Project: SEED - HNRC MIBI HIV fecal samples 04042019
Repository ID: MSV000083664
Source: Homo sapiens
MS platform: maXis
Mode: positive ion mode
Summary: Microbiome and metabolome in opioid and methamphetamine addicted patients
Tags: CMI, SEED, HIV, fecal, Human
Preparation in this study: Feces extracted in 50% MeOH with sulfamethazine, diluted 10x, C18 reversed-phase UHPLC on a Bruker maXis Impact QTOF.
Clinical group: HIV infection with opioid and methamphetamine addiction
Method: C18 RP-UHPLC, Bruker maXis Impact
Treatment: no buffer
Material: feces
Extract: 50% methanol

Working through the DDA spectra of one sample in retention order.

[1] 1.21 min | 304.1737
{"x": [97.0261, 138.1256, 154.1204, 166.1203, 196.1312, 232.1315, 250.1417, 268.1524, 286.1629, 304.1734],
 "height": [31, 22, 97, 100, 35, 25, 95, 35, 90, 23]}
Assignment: Peaks explained: 166.1203 C10H16NO+, 154.1204 C9H16NO+. Ion C14H26NO6+, likely [M+H]+ of C14H25NO6; structure open.
Possible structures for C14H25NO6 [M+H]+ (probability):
O=C(O)CC1(CNCC2(O)OCC(O)C2O)CCCCC1 (in silico), p=0.14
CC(C)CC1CC(=O)N(CC2(O)OCC(O)C(O)C2O)C1, p=0.03
something else, p=0.83

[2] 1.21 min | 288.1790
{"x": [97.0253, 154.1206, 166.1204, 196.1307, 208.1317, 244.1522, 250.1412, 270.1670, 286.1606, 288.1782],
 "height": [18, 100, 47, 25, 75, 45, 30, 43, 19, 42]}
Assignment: Fragment formulas: 244.1522 C12H22NO4+, 208.1317 C12H18NO2+, 166.1204 C10H16NO+, 154.1206 C9H16NO+. Ion C14H26NO5+, likely [M+H]+ of C14H25NO5; structure open.

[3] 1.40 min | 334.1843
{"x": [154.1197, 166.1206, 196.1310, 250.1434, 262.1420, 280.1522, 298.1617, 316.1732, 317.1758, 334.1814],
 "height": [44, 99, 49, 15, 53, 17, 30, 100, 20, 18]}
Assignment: Fragments: 316.1732 C15H26NO6+, 262.1420 C15H20NO3+, 196.1310 C11H18NO2+, 166.1206 C10H16NO+. Ion C15H28NO7+, likely [M+H]+ of C15H27NO7; structure open.

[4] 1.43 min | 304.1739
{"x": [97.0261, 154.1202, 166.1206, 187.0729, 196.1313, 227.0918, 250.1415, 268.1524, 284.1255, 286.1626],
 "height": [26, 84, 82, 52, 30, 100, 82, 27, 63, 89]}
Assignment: Fragments: 286.1626 C14H24NO5+, 227.0918 C11H15O5+. Ion C14H26NO6+, likely [M+H]+ of C14H25NO6; structure open.
Possible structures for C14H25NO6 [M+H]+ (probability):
CC(C)CC1CC(=O)N(CC2(O)OCC(O)C(O)C2O)C1, p=0.26
CC(C)CC1CCN(CC2(O)OCC(O)C(O)C2O)C1=O, p=0.08
CCCCC1CCN(CC2(O)OCC(O)C(O)C2O)C1=O, p=0.06
CC(C)CC1CC(=O)N(CC2(O)OC(CO)C(O)C2O)C1 (in silico), p=0.03
something else, p=0.57

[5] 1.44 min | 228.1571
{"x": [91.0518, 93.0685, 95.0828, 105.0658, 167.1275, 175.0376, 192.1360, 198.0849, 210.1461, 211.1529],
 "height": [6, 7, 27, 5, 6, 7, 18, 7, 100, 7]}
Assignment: Peaks explained: 210.1461 C12H20NO2+, 192.1360 C12H18NO+, 93.0685 C7H9+, 91.0518 C7H7+. Ion C12H22NO3+, likely [M+H]+ of C12H21NO3; structure open.

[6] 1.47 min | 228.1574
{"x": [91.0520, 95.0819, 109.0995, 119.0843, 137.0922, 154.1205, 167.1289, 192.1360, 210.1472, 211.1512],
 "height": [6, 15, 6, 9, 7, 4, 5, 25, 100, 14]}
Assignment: Fragments: 210.1472 C12H20NO2+, 192.1360 C12H18NO+, 119.0843 C9H11+. Ion C12H22NO3+, likely [M+H]+ of C12H21NO3; structure open.

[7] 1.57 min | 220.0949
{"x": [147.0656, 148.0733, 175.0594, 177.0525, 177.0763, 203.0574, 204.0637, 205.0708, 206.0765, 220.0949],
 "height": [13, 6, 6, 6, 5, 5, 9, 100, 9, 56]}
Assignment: Fragment formulas: 204.0637 C11H10NO3+, 177.0525 C10H9O3+. [M]+ of C12H14NO3. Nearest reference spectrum Cotarninium, COc1c2c(cc3c1OCO3)CC[N+](C)=C2; the fit is partial, so an isomer is as likely.

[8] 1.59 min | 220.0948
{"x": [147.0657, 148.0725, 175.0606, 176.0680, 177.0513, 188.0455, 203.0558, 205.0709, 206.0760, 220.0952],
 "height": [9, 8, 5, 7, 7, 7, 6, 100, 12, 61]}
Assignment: Assigned ions: 177.0513 C10H9O3+, 176.0680 C10H10NO2+. Formula C12H14NO3, ion [M]+. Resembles Cotarninium (COc1c2c(cc3c1OCO3)CC[N+](C)=C2) but not peak for peak; possibly an isomer.
